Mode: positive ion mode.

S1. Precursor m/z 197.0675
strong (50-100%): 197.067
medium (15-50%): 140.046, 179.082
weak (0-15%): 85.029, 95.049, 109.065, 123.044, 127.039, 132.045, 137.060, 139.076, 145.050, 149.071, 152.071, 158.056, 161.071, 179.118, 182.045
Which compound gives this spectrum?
Ion C7H9N4O3+, likely [M+H]+ of C7H8N4O3; structure open. Estimated probability 0.95. Observed at 0.9 min.
Possible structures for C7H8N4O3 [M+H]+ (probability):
- 1,7-dimethyluric acid, Cn1c(=O)[nH]c2[nH]c(=O)n(C)c2c1=O, p=0.21
- 1,9-dimethyluric acid, Cn1c(=O)[nH]c2c([nH]c(=O)n2C)c1=O, p=0.04
- 1,3-dimethyluric acid, Cn1c(=O)c2[nH]c(=O)[nH]c2n(C)c1=O, p=0.04
- none of these, p=0.71
Fragment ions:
- 85.029: C4H5O2+
- 140.046: C5H6N3O2+ (loss of C2H3NO)
- 158.056: C5H8N3O3+ (loss of C2HN)
- 197.067: precursor

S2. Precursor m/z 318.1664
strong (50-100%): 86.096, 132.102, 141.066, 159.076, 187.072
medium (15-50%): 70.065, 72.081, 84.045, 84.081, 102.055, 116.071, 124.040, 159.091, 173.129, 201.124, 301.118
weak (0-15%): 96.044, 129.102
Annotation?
Ion C13H24N3O6+, likely [M+H]+ of C13H23N3O6; structure open. Estimated probability 0.97. Observed at 0.9 min.
Fragment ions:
- 70.065: C4H8N+
- 72.081: C4H10N+
- 84.045: C4H6NO+
- 84.081: C5H10N+
- 86.096: C5H12N+
- 96.044: C5H6NO+
- 102.055: C4H8NO2+
- 116.071: C5H10NO2+
- 124.040: C6H6NO2+
- 129.102: C6H13N2O+
- 132.102: C6H14NO2+
- 141.066: C6H9N2O2+
- 159.076: C6H11N2O3+
- 159.091: C10H11N2+
- 173.129: C8H17N2O2+
- 187.072: C7H11N2O4+
- 201.124: C9H17N2O3+

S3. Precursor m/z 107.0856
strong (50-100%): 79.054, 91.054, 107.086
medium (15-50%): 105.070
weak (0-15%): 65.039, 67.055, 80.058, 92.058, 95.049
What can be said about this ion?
The ion is C8H11+. May be an in-source fragment. Estimated probability 1.00. Observed at 0.9 min.
Fragment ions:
- 65.039: C5H5+ (loss of C3H6)
- 67.055: C5H7+ (loss of C3H4)
- 79.054: C6H7+ (loss of C2H4)
- 91.054: C7H7+ (loss of CH4)
- 107.086: precursor

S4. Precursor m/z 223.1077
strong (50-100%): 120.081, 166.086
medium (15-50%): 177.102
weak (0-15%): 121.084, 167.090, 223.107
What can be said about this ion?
[M+H]+ of Glycyl-L-phenylalanine (C11H14N2O3); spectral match. NCC(=O)NC(Cc1ccccc1)C(=O)O. (Organic acids and derivatives / Carboxylic acids and derivatives). Observed at 0.9 min.
Fragment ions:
- 120.081: C8H10N+ phenylalanine immonium
- 166.086: C9H12NO2+ (loss of C2H3NO)
- 177.102: C10H13N2O+ (loss of CH2O2)
- 223.107: precursor

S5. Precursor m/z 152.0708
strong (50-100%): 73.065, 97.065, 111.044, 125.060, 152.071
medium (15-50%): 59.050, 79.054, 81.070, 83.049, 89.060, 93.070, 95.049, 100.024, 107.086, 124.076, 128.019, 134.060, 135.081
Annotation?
The ion is C8H10NO2+. May be an in-source fragment. Estimated probability 0.96. Observed at 1.0 min.
Fragment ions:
- 59.050: C3H7O+ (loss of C5H3NO)
- 79.054: C6H7+ (loss of C2H3NO2)
- 81.070: C6H9+ (loss of C2HNO2)
- 83.049: C5H7O+ (loss of C3H3NO)
- 93.070: C7H9+ (loss of CHNO2)
- 95.049: C6H7O+ (loss of C2H3NO)
- 97.065: C6H9O+ (loss of C2HNO)
- 111.044: C6H7O2+ (loss of C2H3N)
- 124.076: C7H10NO+ (loss of CO)
- 125.060: C7H9O2+ (loss of HCN)
- 134.060: C8H8NO+ (loss of H2O)
- 152.071: precursor

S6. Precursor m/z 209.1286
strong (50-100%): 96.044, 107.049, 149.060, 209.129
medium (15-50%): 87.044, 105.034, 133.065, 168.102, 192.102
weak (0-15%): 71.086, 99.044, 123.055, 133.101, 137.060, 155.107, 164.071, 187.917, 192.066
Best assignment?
The ion is C11H17N2O2+. May be an in-source fragment. Estimated probability 0.93. Observed at 1.0 min.
Fragment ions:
- 71.086: C5H11+
- 87.044: C4H7O2+
- 96.044: C5H6NO+
- 99.044: C5H7O2+
- 105.034: C7H5O+
- 107.049: C7H7O+
- 123.055: C6H7N2O+ (loss of C5H10O)
- 133.065: C9H9O+ (loss of C2H8N2O)
- 133.101: C10H13+ (loss of CH4N2O2)
- 137.060: C8H9O2+ (loss of C3H8N2)
- 149.060: C9H9O2+ (loss of C2H8N2)
- 155.107: C9H15O2+ (loss of C2H2N2)
- 164.071: C9H10NO2+ (loss of C2H7N)
- 168.102: C9H14NO2+ (loss of C2H3N)
- 192.102: C11H14NO2+ (loss of NH3)
- 209.129: precursor

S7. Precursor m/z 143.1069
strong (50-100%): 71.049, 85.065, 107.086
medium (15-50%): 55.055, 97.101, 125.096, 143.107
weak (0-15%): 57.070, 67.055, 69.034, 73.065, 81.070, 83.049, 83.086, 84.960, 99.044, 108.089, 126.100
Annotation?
The ion is C8H15O2+. Estimated probability 1.00. Observed at 1.1 min.
Fragment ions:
- 55.055: C4H7+ (loss of C4H8O2)
- 57.070: C4H9+ (loss of C4H6O2)
- 67.055: C5H7+ (loss of C3H8O2)
- 69.034: C4H5O+ (loss of C4H10O)
- 71.049: C4H7O+ (loss of C4H8O)
- 73.065: C4H9O+ (loss of C4H6O)
- 81.070: C6H9+ (loss of C2H6O2)
- 83.049: C5H7O+ (loss of C3H8O)
- 83.086: C6H11+ (loss of C2H4O2)
- 85.065: C5H9O+ (loss of C3H6O)
- 97.101: C7H13+ (loss of CH2O2)
- 99.044: C5H7O2+ (loss of C3H8)
- 107.086: C8H11+ (loss of 2 H2O)
- 125.096: C8H13O+ (loss of H2O)
- 143.107: precursor

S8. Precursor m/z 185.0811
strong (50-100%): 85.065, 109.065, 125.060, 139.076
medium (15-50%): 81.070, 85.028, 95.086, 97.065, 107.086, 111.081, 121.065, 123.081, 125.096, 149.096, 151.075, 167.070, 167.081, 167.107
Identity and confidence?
Ion C9H13O4+, likely [M+H]+ of C9H12O4; structure open. Estimated probability 0.82. Observed at 1.1 min.
Fragment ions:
- 81.070: C6H9+
- 85.028: C4H5O2+
- 85.065: C5H9O+
- 95.086: C7H11+ (loss of C2H2O4)
- 97.065: C6H9O+ (loss of C3H4O3)
- 107.086: C8H11+ (loss of CH2O4)
- 109.065: C7H9O+ (loss of C2H4O3)
- 111.081: C7H11O+ (loss of C2H2O3)
- 121.065: C8H9O+ (loss of CH2O2 + H2O)
- 123.081: C8H11O+ (loss of CH2O3)
- 125.060: C7H9O2+ (loss of C2H4O2)
- 139.076: C8H11O2+ (loss of CH2O2)
- 167.070: C9H11O3+ (loss of H2O)

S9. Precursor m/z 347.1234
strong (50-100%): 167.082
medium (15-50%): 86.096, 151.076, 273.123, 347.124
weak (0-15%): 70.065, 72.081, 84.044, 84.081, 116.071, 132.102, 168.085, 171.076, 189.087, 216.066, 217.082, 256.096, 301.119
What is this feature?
Ion C17H19N2O6+, likely [M+H]+ of C17H18N2O6; structure open. Estimated probability 0.84. Observed at 1.1 min.
Fragment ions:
- 70.065: C4H8N+
- 72.081: C4H10N+
- 84.044: C4H6NO+
- 84.081: C5H10N+
- 86.096: C5H12N+
- 116.071: C5H10NO2+
- 151.076: C9H11O2+
- 167.082: C8H11N2O2+
- 171.076: C7H11N2O3+
- 189.087: C7H13N2O4+
- 216.066: C12H10NO3+
- 217.082: C8H13N2O5+
- 256.096: C15H14NO3+ (loss of C2H5NO3)
- 273.123: C15H17N2O3+ (loss of C2H2O3)
- 301.119: C16H17N2O4+ (loss of CH2O2)
- 347.124: precursor

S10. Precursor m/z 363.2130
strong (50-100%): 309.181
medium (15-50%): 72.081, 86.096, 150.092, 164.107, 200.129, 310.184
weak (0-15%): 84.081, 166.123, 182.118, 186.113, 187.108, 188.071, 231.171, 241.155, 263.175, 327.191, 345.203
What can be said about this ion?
Ion C16H31N2O7+, likely [M+H]+ of C16H30N2O7; structure open. Estimated probability 0.96. Observed at 1.1 min.
Fragment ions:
- 72.081: C4H10N+
- 84.081: C5H10N+
- 86.096: C5H12N+
- 150.092: C9H12NO+
- 164.107: C10H14NO+
- 166.123: C10H16NO+
- 182.118: C10H16NO2+
- 186.113: C9H16NO3+
- 187.108: C8H15N2O3+
- 188.071: C11H10NO2+
- 200.129: C10H18NO3+
- 231.171: C11H23N2O3+
- 241.155: C12H21N2O3+
- 263.175: C15H23N2O2+
- 309.181: C16H25N2O4+ (loss of 3 H2O)
- 327.191: C16H27N2O5+ (loss of 2 H2O)
- 345.203: C16H29N2O6+ (loss of H2O)

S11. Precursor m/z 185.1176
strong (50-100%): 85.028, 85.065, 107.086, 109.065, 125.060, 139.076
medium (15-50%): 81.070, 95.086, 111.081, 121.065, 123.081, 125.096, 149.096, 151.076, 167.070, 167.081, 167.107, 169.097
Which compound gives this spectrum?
The ion is C10H17O3+. Estimated probability 0.94. Observed at 1.1 min.
Fragment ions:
- 81.070: C6H9+
- 85.028: C4H5O2+
- 85.065: C5H9O+
- 95.086: C7H11+ (loss of C3H6O3)
- 107.086: C8H11+ (loss of C2H6O3)
- 109.065: C7H9O+ (loss of C3H8O2)
- 111.081: C7H11O+ (loss of C3H6O2)
- 121.065: C8H9O+ (loss of C2H8O2)
- 123.081: C8H11O+ (loss of C2H6O2)
- 125.060: C7H9O2+ (loss of C3H8O)
- 125.096: C8H13O+ (loss of C2H4O2)
- 139.076: C8H11O2+ (loss of C2H6O)
- 149.096: C10H13O+ (loss of 2 H2O)
- 151.076: C9H11O2+ (loss of CH6O)
- 167.107: C10H15O2+ (loss of H2O)

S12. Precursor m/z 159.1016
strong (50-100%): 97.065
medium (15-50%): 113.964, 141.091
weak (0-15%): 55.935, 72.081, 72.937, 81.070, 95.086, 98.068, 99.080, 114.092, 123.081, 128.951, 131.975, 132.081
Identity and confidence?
Ion C8H15O3+, likely [M+H]+ of C8H14O3; structure open. Estimated probability 0.96. Observed at 1.1 min.
Fragment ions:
- 81.070: C6H9+ (loss of C2H6O3)
- 95.086: C7H11+ (loss of CH2O2 + H2O)
- 97.065: C6H9O+ (loss of C2H6O2)
- 99.080: C6H11O+ (loss of C2H4O2)
- 123.081: C8H11O+ (loss of 2 H2O)
- 141.091: C8H13O2+ (loss of H2O)

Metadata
Organism: Homo sapiens
MS platform: Q Exactive
Study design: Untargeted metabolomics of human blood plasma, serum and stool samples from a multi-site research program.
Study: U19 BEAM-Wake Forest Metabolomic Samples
Keywords: Serum, Plasma, Fecal
Repository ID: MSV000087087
